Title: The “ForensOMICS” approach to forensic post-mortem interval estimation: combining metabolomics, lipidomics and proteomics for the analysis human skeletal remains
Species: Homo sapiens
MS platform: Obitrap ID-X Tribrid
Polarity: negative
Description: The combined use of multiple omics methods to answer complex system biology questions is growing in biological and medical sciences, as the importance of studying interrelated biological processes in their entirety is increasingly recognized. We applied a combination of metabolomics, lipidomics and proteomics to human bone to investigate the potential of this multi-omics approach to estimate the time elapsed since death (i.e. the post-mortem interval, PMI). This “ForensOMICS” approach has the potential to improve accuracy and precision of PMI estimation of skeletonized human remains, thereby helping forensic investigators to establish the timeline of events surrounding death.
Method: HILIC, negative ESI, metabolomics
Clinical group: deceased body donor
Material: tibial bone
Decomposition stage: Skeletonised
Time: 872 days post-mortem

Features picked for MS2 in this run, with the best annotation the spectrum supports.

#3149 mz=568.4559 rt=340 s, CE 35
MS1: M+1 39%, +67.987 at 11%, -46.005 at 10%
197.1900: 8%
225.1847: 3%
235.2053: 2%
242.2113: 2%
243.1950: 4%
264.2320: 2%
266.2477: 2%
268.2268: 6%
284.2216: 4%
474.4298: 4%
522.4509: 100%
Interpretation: The ion is C33H62NO6-.
Peak assignments: 197.1900: C13H25O- | 268.2268: C16H30NO2- | 474.4298: C31H56NO2- (C2H6O4 lost) | 522.4509: C32H60NO4- (CH2O2 lost)

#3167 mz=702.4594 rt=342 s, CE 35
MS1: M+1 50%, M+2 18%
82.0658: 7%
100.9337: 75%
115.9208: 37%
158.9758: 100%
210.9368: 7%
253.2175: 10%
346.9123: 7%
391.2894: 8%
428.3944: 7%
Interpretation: No annotation.

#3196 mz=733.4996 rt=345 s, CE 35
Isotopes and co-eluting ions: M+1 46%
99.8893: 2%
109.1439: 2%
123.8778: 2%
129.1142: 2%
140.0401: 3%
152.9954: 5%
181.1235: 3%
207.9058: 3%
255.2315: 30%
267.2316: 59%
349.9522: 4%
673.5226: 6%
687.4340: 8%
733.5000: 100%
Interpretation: Fragments are those of a phosphatidylglycerol (or its isomer BMP). Mass fits PG 16:0_17:1, C39H75O10P, as [M-H]-.
Peak assignments: 152.9954: C3H6O5P- | 255.2315: C16H31O2- | 267.2316: C17H31O2- | 733.5000: precursor

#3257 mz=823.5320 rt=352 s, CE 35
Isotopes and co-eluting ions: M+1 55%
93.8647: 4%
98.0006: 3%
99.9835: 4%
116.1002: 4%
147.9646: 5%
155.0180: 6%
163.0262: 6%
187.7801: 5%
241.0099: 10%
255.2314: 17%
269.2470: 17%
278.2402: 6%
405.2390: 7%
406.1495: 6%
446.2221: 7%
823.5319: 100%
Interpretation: [M-H]- of PI 16:0_17:0, C42H81O13P (rule-based lipid annotation).
Peak assignments: 98.0006: C4H2O3-• | 147.9646: C3O7-• | 155.0180: C3H7O7- | 241.0099: C6H10O8P- | 255.2314: C16H31O2- | 269.2470: C17H33O2- | 405.2390: C20H38O6P- | 823.5319: precursor

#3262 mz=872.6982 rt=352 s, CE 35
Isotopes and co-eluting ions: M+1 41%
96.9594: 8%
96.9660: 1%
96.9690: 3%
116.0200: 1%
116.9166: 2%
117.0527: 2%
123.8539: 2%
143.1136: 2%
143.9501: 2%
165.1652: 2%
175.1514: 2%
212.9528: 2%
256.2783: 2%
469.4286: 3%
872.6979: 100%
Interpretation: Unknown.

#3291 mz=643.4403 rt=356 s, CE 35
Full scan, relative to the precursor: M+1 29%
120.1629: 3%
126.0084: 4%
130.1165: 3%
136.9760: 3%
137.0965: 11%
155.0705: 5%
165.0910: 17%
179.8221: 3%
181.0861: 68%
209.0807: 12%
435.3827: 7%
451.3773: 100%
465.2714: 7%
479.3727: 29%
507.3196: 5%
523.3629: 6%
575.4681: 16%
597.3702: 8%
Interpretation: Ion formula probably C35H63O10-.
Peak assignments: 137.0965: C9H13O- | 155.0705: C8H11O3- | 165.0910: C10H13O2- | 181.0861: C10H13O3- | 209.0807: C11H13O4- | 435.3827: C28H51O3- | 451.3773: C28H51O4- | 479.3727: C29H51O5-

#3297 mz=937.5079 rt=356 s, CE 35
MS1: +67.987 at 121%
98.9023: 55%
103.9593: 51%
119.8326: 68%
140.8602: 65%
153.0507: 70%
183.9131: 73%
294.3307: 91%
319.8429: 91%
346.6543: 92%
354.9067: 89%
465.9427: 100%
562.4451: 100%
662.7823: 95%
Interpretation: No confident match or formula.

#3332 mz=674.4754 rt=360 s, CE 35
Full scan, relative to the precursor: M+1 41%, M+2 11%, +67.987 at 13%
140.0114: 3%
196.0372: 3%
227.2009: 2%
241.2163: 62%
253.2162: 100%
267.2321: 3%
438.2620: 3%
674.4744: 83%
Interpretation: PE 15:0_16:1, C36H70NO8P, [M-H]-; phosphatidylethanolamine by its class-specific fragments.
Peak assignments: 241.2163: C15H29O2- | 253.2162: C16H29O2- | 674.4744: precursor

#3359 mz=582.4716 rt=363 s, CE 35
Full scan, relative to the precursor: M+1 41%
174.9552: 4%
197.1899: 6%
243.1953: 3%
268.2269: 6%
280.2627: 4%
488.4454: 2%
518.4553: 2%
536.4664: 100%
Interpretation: The ion is C34H64NO6-.
Peak assignments: 197.1899: C13H25O- | 268.2269: C16H30NO2- | 536.4664: C33H62NO4- (CH2O2 lost)

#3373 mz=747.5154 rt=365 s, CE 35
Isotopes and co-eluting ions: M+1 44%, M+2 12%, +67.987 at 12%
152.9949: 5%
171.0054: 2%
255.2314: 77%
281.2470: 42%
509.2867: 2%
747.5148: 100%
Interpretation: Lipid: PG 16:0_18:1 (C40H77O10P, [M-H]-).
Peak assignments: 152.9949: C3H6O5P- | 255.2314: C16H31O2- | 281.2470: C18H33O2- | 747.5148: precursor

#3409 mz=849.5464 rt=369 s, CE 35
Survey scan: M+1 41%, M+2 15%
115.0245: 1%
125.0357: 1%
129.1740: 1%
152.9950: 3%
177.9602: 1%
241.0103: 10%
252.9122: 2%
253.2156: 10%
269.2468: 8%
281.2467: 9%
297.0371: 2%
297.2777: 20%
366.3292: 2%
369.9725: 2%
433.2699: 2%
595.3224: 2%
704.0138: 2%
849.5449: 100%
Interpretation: Level 3: PI 35:1 | C44H83O13P | [M-H]-.
Peak assignments: 125.0357: C3H10O3P- | 152.9950: C3H6O5P- | 241.0103: C6H10O8P- | 253.2156: C16H29O2- | 269.2468: C17H33O2- | 281.2467: C18H33O2- | 297.0371: C9H14O9P- | 297.2777: C19H37O2- | 433.2699: C22H42O6P- | 595.3224: C28H52O11P- | 849.5449: precursor

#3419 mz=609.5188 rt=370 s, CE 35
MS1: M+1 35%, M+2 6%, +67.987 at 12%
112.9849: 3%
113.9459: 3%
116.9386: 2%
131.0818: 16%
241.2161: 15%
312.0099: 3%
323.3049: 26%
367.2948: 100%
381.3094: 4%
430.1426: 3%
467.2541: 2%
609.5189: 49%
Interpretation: The ion is C36H69N2O5-. Class: Carboxylic acids and derivatives.
Peak assignments: 131.0818: C5H11N2O2- | 241.2161: C15H29O2- | 323.3049: C20H39N2O- | 367.2948: C21H39N2O3- | 609.5189: precursor

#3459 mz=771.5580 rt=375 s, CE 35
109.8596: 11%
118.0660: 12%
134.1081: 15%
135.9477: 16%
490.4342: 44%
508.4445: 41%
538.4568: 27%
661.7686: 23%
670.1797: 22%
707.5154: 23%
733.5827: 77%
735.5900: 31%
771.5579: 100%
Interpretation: Unknown.

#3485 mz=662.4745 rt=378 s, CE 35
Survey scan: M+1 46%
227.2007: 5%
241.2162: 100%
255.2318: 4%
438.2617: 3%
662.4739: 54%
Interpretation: Lipid: PE 15:0_15:0 (C35H70NO8P, [M-H]-).
Peak assignments: 227.2007: C14H27O2- | 241.2162: C15H29O2- | 662.4739: precursor

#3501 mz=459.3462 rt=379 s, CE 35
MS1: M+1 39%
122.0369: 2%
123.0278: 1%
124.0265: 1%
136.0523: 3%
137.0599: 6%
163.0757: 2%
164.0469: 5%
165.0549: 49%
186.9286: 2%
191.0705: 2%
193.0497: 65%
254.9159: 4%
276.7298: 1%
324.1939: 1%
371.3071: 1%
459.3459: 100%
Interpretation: Ion C29H47O4-, likely [M-H]- of C29H48O4; structure open.
Peak assignments: 137.0599: C8H9O2- | 165.0549: C9H9O3- | 193.0497: C10H9O4- | 459.3459: precursor

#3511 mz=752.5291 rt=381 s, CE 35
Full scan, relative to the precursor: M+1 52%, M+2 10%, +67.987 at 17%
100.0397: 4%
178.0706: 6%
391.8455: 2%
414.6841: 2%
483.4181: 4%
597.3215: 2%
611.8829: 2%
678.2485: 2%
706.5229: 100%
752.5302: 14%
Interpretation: The ion is C42H74NO10-. Class: Prenol lipids.
Peak assignments: 100.0397: C4H6NO2- | 178.0706: C6H12NO5- | 483.4181: C33H55O2- | 706.5229: C41H72NO8- (CH2O2 lost) | 752.5302: precursor

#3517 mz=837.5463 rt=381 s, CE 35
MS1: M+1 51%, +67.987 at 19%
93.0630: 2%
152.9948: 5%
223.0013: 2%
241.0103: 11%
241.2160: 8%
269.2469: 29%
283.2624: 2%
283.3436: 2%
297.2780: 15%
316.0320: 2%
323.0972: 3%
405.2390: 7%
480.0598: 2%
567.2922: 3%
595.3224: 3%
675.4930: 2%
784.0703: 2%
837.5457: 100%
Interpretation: Lipid: PI 17:0_17:0 (C43H83O13P, [M-H]-).
Peak assignments: 152.9948: C3H6O5P- | 241.0103: C6H10O8P- | 241.2160: C15H29O2- | 269.2469: C17H33O2- | 283.2624: C18H35O2- | 297.2780: C19H37O2- | 405.2390: C20H38O6P- | 567.2922: C26H48O11P- | 595.3224: C28H52O11P- | 675.4930: C37H72O8P- | 837.5457: precursor

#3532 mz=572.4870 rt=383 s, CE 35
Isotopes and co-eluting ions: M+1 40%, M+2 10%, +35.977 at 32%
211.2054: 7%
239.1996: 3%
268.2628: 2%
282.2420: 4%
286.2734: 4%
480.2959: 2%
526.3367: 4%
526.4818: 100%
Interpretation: The ion is C33H66NO6-. Class: Sphingolipids.
Peak assignments: 211.2054: C14H27O- | 526.4818: C32H64NO4- (CH2O2 lost)

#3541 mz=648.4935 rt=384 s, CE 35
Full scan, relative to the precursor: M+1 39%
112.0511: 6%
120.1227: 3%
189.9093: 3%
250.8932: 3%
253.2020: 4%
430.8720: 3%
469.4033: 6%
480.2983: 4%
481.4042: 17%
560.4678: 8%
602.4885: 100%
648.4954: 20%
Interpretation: The ion is C37H66N3O6-. Class: Prenol lipids.
Peak assignments: 112.0511: C4H6N3O- | 469.4033: C32H53O2- | 602.4885: C36H64N3O4- (CH2O2 lost) | 648.4954: precursor

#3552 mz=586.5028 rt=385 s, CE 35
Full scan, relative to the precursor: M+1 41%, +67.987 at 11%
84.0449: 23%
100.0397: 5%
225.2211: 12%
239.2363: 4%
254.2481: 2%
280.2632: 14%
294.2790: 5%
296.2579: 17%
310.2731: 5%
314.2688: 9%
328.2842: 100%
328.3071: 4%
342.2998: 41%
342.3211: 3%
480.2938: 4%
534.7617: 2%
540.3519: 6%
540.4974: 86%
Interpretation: The ion is C34H68NO6-. Class: Sphingolipids.
Peak assignments: 84.0449: C4H6NO- | 100.0397: C4H6NO2- | 225.2211: C15H29O- | 239.2363: C16H31O- | 280.2632: C18H34NO- | 294.2790: C19H36NO- | 296.2579: C18H34NO2- | 310.2731: C19H36NO2- | 314.2688: C18H36NO3- | 328.2842: C19H38NO3- | 342.2998: C20H40NO3- | 540.4974: C33H66NO4- (CH2O2 lost)

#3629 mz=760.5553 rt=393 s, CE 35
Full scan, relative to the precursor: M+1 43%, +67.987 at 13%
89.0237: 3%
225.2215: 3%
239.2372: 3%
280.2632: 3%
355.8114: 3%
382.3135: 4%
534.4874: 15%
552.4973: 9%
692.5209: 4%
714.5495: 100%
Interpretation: The ion is C41H78NO11-. Class: Sphingolipids.
Peak assignments: 534.4874: C34H64NO3- | 552.4973: C34H66NO4- | 714.5495: C40H76NO9- (CH2O2 lost)

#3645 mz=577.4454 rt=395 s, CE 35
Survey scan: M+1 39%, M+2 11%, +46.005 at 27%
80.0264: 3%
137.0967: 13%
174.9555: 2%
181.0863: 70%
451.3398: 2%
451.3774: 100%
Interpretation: Level 4: C35H62O6 | [M-H]-.
Peak assignments: 137.0967: C9H13O- | 181.0863: C10H13O3- | 451.3774: C28H51O4-

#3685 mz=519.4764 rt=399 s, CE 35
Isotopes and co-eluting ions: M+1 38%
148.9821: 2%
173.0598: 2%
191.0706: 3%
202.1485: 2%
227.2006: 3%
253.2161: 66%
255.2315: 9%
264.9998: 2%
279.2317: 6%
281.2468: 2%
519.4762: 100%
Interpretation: Ion C34H63O3-, likely [M-H]- of C34H64O3; structure open.
Peak assignments: 253.2161: C16H29O2- | 255.2315: C16H31O2- | 279.2317: C18H31O2- | 519.4762: precursor
Candidates for C34H64O3 [M-H]-, with the chance of each: 0.20 [(Z,12R)-12-hydroxyoctadec-9-enyl] (Z)-hexadec-9-enoate, CCCCCCC=CCCCCCCCC(=O)OCCCCCCCCC=CCC(O)CCCCCC | 0.12 [(Z)-hexadec-9-enoyl] octadecanoate, CCCCCCC=CCCCCCCCC(=O)OC(=O)CCCCCCCCCCCCCCCCC | 0.06 16-hydroxyhexadecyl (9Z,12Z)-octadeca-9,12-dienoate, CCCCCC=CCC=CCCCCCCCC(=O)OCCCCCCCCCCCCCCCCO | 0.62 other

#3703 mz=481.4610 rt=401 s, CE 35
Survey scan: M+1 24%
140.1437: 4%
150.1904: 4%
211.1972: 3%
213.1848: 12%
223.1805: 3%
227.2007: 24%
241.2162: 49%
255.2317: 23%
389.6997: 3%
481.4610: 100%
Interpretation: Ion C31H61O3-, likely [M-H]- of C31H62O3; structure open. Class: Fatty Acyls.
Peak assignments: 213.1848: C13H25O2- | 227.2007: C14H27O2- | 241.2162: C15H29O2- | 255.2317: C16H31O2- | 481.4610: precursor

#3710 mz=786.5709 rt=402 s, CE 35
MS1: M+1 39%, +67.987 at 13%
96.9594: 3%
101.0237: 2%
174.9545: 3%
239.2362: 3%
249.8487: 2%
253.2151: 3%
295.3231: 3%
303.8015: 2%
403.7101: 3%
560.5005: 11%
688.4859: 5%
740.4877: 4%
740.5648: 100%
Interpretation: The ion is C43H80NO11-. Class: Sphingolipids.
Peak assignments: 560.5005: C36H66NO3- | 740.5648: C42H78NO9- (CH2O2 lost)

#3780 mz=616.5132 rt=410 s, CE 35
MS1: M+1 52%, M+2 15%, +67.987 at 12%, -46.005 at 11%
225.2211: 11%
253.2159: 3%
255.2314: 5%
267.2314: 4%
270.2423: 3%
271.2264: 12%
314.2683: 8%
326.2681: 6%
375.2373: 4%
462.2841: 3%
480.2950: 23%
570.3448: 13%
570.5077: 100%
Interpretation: The ion is C35H70NO7-. Class: Sphingolipids.
Peak assignments: 225.2211: C15H29O- | 255.2314: C16H31O2- | 271.2264: C16H31O3- | 314.2683: C18H36NO3- | 326.2681: C19H36NO3- | 375.2373: C19H35O7- | 570.5077: C34H68NO5- (CH2O2 lost)

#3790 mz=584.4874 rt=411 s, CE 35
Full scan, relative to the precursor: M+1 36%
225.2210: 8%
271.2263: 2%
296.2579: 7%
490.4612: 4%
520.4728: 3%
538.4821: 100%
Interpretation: The ion is C34H66NO6-.
Peak assignments: 225.2210: C15H29O- | 296.2579: C18H34NO2- | 490.4612: C32H60NO2- (C2H6O4 lost) | 538.4821: C33H64NO4- (CH2O2 lost)

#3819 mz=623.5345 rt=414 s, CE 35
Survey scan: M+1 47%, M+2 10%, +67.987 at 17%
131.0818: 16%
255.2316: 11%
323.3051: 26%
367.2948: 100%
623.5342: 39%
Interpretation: The ion is C37H71N2O5-. Class: Carboxylic acids and derivatives.
Peak assignments: 131.0818: C5H11N2O2- | 255.2316: C16H31O2- | 323.3051: C20H39N2O- | 367.2948: C21H39N2O3- | 623.5342: precursor

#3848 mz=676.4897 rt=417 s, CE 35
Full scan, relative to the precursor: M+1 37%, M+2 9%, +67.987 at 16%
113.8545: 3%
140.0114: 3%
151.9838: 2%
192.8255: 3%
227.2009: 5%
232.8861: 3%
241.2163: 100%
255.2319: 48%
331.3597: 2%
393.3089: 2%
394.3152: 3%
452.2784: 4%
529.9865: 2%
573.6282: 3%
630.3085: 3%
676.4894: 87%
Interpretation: Head-group and chain ions give phosphatidylethanolamine: PE 15:0_16:0, C36H72NO8P, [M-H]-.
Peak assignments: 227.2009: C14H27O2- | 241.2163: C15H29O2- | 255.2319: C16H31O2- | 676.4894: precursor
